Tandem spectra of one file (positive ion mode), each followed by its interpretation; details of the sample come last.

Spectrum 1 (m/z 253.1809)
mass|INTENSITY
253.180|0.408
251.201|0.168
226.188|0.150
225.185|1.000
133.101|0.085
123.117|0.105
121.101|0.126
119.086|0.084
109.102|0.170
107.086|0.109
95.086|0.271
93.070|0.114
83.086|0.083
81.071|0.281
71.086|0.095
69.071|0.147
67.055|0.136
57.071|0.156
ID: Composition C15H25O3+; not identified further. RT 10.4 min.
Peak assignments: 57.071 = C4H9+ | 67.055 = C5H7+ | 69.071 = C5H9+ | 71.086 = C5H11+ | 81.071 = C6H9+ | 83.086 = C6H11+ | 93.070 = C7H9+ | 95.086 = C7H11+ | 107.086 = C8H11+ | 109.102 = C8H13+ | 119.086 = C9H11+ | 121.101 = C9H13+ | 123.117 = C9H15+ | 133.101 = C10H13+ | 225.185 = C14H25O2+ | 253.180 = C15H25O3+ precursor

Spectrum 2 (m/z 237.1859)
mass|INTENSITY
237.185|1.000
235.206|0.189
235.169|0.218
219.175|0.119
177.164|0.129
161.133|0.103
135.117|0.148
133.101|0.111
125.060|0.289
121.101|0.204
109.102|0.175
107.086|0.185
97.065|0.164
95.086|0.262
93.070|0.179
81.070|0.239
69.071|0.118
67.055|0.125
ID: Composition C15H25O2+; not identified further. RT 10.4 min.
Peak assignments: 67.055 = C5H7+ | 69.071 = C5H9+ | 81.070 = C6H9+ | 93.070 = C7H9+ | 95.086 = C7H11+ | 97.065 = C6H9O+ | 107.086 = C8H11+ | 109.102 = C8H13+ | 121.101 = C9H13+ | 125.060 = C7H9O2+ | 133.101 = C10H13+ | 135.117 = C10H15+ | 161.133 = C12H17+ | 177.164 = C13H21+ | 219.175 = C15H23O+ | 237.185 = C15H25O2+ precursor

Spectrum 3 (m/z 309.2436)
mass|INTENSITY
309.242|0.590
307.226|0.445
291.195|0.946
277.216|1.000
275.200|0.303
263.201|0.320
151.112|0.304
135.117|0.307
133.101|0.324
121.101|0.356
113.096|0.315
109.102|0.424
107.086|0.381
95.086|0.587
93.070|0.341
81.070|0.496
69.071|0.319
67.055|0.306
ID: Composition C19H33O3+; not identified further. Class: Fatty Acyls. RT 10.4 min.
Peak assignments: 67.055 = C5H7+ | 69.071 = C5H9+ | 81.070 = C6H9+ | 93.070 = C7H9+ | 95.086 = C7H11+ | 107.086 = C8H11+ | 109.102 = C8H13+ | 113.096 = C7H13O+ | 121.101 = C9H13+ | 133.101 = C10H13+ | 135.117 = C10H15+ | 151.112 = C10H15O+ | 263.201 = C17H27O2+ | 275.200 = C18H27O2+ | 277.216 = C18H29O2+ | 309.242 = C19H33O3+ precursor

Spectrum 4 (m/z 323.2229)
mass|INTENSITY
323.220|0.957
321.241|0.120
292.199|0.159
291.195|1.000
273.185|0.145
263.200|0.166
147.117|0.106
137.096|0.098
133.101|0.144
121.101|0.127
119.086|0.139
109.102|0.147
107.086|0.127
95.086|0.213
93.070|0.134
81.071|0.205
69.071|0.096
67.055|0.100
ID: Composition C19H31O4+; not identified further. RT 10.4 min.
Peak assignments: 67.055 = C5H7+ | 69.071 = C5H9+ | 81.071 = C6H9+ | 93.070 = C7H9+ | 95.086 = C7H11+ | 107.086 = C8H11+ | 109.102 = C8H13+ | 119.086 = C9H11+ | 121.101 = C9H13+ | 133.101 = C10H13+ | 137.096 = C9H13O+ | 147.117 = C11H15+ | 263.200 = C17H27O2+ | 273.185 = C18H25O2+ | 291.195 = C18H27O3+ | 323.220 = C19H31O4+ precursor

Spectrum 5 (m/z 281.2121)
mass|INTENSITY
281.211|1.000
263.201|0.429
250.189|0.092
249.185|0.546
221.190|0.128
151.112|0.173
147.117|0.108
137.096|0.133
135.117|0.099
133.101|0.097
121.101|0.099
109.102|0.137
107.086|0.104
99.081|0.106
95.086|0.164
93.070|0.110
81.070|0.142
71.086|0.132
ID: Composition C17H29O3+; not identified further. RT 10.4 min.
Peak assignments: 71.086 = C5H11+ | 81.070 = C6H9+ | 93.070 = C7H9+ | 95.086 = C7H11+ | 99.081 = C6H11O+ | 107.086 = C8H11+ | 109.102 = C8H13+ | 121.101 = C9H13+ | 133.101 = C10H13+ | 135.117 = C10H15+ | 137.096 = C9H13O+ | 147.117 = C11H15+ | 151.112 = C10H15O+ | 221.190 = C15H25O+ | 249.185 = C16H25O2+ | 263.201 = C17H27O2+ | 281.211 = C17H29O3+ precursor

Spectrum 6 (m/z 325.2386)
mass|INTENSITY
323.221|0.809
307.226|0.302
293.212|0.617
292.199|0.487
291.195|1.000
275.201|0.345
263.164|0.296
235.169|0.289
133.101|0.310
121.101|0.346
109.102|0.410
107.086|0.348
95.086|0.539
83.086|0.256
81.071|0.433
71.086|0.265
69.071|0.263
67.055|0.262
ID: Likely formula C19H32O4 ([M+H]+, ion C19H33O4+). RT 10.4 min.
Peak assignments: 67.055 = C5H7+ | 69.071 = C5H9+ | 71.086 = C5H11+ | 81.071 = C6H9+ | 83.086 = C6H11+ | 95.086 = C7H11+ | 107.086 = C8H11+ | 109.102 = C8H13+ | 121.101 = C9H13+ | 133.101 = C10H13+ | 235.169 = C15H23O2+ | 263.164 = C16H23O3+ | 275.201 = C18H27O2+ | 291.195 = C18H27O3+ | 293.212 = C18H29O3+ | 307.226 = C19H31O3+

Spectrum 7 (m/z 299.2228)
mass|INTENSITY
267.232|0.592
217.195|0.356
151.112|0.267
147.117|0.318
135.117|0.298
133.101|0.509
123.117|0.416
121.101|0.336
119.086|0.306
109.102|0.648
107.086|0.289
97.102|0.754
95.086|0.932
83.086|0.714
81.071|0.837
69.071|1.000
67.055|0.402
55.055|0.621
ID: Tentative composition C17H31O4+. RT 10.4 min.
Peak assignments: 55.055 = C4H7+ | 67.055 = C5H7+ | 69.071 = C5H9+ | 81.071 = C6H9+ | 83.086 = C6H11+ | 95.086 = C7H11+ | 97.102 = C7H13+ | 107.086 = C8H11+ | 109.102 = C8H13+ | 119.086 = C9H11+ | 121.101 = C9H13+ | 123.117 = C9H15+ | 133.101 = C10H13+ | 135.117 = C10H15+ | 147.117 = C11H15+ | 151.112 = C10H15O+ | 217.195 = C16H25+

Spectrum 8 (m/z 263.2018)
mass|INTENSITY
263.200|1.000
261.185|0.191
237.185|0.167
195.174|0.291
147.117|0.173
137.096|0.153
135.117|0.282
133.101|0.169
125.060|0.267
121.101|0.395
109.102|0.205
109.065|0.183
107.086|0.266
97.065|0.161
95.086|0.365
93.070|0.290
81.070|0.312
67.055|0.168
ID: Composition C17H27O2+; not identified further. May be an in-source fragment of scan 3. RT 10.4 min.
Peak assignments: 67.055 = C5H7+ | 81.070 = C6H9+ | 93.070 = C7H9+ | 95.086 = C7H11+ | 97.065 = C6H9O+ | 107.086 = C8H11+ | 109.065 = C7H9O+ | 109.102 = C8H13+ | 121.101 = C9H13+ | 125.060 = C7H9O2+ | 133.101 = C10H13+ | 135.117 = C10H15+ | 137.096 = C9H13O+ | 147.117 = C11H15+ | 195.174 = C13H23O+ | 237.185 = C15H25O2+ | 263.200 = C17H27O2+ precursor

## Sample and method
Listed for the study as a whole: Synechococcus, environmental samples
Acquired on: Q Exactive HF-X
Preparation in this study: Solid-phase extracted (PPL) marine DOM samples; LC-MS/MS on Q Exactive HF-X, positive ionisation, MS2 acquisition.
Method: positive mode, MS2, Q Exactive HF-X
Title: DOM Interlab-LCMS 2021 - lab 18
